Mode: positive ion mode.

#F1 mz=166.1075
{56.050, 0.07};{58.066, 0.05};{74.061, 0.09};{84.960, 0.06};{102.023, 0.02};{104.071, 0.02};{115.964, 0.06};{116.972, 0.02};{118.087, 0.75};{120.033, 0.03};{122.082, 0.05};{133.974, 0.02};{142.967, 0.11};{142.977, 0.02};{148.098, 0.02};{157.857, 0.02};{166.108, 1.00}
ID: Fragments: 122.082 C4H12NO3+, 118.087 C5H12NO2+, 74.061 C3H8NO+, 58.066 C3H8N+, 56.050 C3H6N+. Composition C6H16NO4+; not identified further. Estimated probability 0.93. Elutes at 8.8 min.
Structure candidates for C6H15NO4 [M+H]+, most likely first: 2-hydroxy-N,N-bis(2-hydroxyethyl)ethanamine oxide, [O-][N+](CCO)(CCO)CCO 0.48; none of these 0.52

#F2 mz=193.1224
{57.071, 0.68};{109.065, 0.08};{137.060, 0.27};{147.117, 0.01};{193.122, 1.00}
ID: Fragments: 137.060 C8H9O2+, 57.071 C4H9+. Ion C12H17O2+, likely [M+H]+ of C12H16O2; structure open. Class: Benzene and substituted derivatives. Estimated probability 0.97. Elutes at 8.6 min.
Structure candidates for C12H16O2 [M+H]+, most likely first: 3-tert-butyl-4-methoxybenzaldehyde, COc1ccc(C=O)cc1C(C)(C)C 0.10; 5-tert-butyl-2-methoxybenzaldehyde, COc1ccc(C(C)(C)C)cc1C=O 0.05; none of these 0.85

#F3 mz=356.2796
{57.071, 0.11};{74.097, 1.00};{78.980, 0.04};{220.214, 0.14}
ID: Composition C20H38NO4+; not identified further. Estimated probability 0.98. Elutes at 8.6 min.

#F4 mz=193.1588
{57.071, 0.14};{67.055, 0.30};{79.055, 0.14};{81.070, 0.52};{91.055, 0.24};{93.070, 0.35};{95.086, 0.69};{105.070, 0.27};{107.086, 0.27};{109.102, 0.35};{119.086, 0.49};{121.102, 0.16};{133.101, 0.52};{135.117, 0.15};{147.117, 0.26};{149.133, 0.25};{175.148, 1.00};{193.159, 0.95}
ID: Assigned ions: 175.148 C13H19+, 133.101 C10H13+, 95.086 C7H11+, 81.070 C6H9+. Level 3: related to the [M+H-2H2O]+ ion of 12-Hydroxy lauric acid, O=C(O)CCCCCCCCCCCO, with +C (+12.0000 Da). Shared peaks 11, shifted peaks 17. Ion formula C13H21O+. Elutes at 8.7 min.

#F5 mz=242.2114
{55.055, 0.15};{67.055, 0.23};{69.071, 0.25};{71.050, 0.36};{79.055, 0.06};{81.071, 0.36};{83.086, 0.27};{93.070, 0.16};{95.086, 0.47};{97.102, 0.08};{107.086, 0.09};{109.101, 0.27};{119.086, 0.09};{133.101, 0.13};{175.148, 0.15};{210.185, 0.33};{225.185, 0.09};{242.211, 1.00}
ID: Peaks explained: 210.185 C13H24NO+, 109.101 C8H13+, 95.086 C7H11+, 83.086 C6H11+, 81.071 C6H9+, 71.050 C4H7O+. Composition C14H28NO2+; not identified further. Estimated probability 1.00. Elutes at 8.7 min.

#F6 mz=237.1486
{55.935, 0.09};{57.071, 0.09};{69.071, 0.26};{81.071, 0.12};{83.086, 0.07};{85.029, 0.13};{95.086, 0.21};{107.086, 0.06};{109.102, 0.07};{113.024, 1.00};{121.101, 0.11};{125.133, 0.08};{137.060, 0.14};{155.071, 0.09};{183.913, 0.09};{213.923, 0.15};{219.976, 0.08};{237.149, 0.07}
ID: Assigned ions: 113.024 C5H5O3+, 69.071 C5H9+. Composition C14H21O3+; not identified further. Estimated probability 0.99. Elutes at 8.7 min.

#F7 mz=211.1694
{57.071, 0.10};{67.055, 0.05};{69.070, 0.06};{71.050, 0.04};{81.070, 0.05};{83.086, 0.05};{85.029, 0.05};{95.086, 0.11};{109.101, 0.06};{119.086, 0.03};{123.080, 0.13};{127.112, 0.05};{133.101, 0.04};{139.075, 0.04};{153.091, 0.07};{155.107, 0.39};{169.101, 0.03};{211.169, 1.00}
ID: Main product ions: 155.107 C9H15O2+, 153.091 C9H13O2+, 123.080 C8H11O+, 109.101 C8H13+, 95.086 C7H11+, 57.071 C4H9+. Composition C13H23O2+; not identified further. Estimated probability 1.00. Elutes at 8.7 min.

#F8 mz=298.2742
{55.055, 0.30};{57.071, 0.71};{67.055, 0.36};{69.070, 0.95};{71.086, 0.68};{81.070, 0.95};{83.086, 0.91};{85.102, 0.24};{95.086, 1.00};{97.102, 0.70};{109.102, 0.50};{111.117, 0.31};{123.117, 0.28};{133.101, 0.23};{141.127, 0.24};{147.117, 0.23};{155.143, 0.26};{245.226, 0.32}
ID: Peaks explained: 97.102 C7H13+, 95.086 C7H11+, 83.086 C6H11+, 81.070 C6H9+, 69.070 C5H9+, 57.071 C4H9+. Composition C18H36NO2+; not identified further. Estimated probability 1.00. Elutes at 8.8 min.

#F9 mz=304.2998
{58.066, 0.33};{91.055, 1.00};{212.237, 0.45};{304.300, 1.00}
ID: Fragments: 212.237 C14H30N+, 91.055 C7H7+, 58.066 C3H8N+. [M]+ of C21H38N: Benzododecinium, CCCCCCCCCCCC[N+](C)(C)Cc1ccccc1, or an isomer much like it. Estimated probability 0.97. Elutes at 8.8 min.
Structure candidates for C21H38N [M]+, most likely first: Benzododecinium, CCCCCCCCCCCC[N+](C)(C)Cc1ccccc1 0.97; none of these 0.03

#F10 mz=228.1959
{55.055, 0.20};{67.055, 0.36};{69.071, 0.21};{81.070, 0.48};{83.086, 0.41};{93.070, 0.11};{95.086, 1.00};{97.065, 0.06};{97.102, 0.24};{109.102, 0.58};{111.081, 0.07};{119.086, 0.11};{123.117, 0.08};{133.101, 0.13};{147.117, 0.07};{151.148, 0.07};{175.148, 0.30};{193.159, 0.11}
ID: Main product ions: 109.102 C8H13+, 95.086 C7H11+, 83.086 C6H11+, 81.070 C6H9+. Composition C13H26NO2+; not identified further. Class: Fatty Acyls. Estimated probability 1.00. Elutes at 8.7 min.

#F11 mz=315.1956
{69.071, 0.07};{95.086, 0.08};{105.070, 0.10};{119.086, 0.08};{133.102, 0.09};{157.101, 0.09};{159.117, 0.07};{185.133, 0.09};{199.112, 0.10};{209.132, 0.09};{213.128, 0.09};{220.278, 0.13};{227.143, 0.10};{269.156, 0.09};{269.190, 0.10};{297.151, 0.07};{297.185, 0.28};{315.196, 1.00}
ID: Fragments: 297.185 C20H25O2+, 199.112 C14H15O+, 105.070 C8H9+. Composition C20H27O3+; not identified further. Estimated probability 1.00. Elutes at 8.9 min.

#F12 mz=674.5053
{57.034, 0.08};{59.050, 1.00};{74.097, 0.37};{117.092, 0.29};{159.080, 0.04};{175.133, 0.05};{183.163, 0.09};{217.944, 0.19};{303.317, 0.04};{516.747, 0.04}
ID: Peaks explained: 175.133 C9H19O3+, 117.092 C6H13O2+, 59.050 C3H7O+, 57.034 C3H5O+. Composition C33H72NO12+; not identified further. Class: Organooxygen compounds. Estimated probability 0.97. Elutes at 8.9 min.

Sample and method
Source given for the study: environmental samples
Instrument: Q Exactive HF
Preparation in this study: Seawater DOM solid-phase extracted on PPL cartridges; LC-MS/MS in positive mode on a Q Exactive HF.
Setting: incubation experiment E1
Method: LC-MS/MS positive mode, Q Exactive HF
Material: seawater dissolved organic matter
Extract: PPL solid-phase extraction
Project: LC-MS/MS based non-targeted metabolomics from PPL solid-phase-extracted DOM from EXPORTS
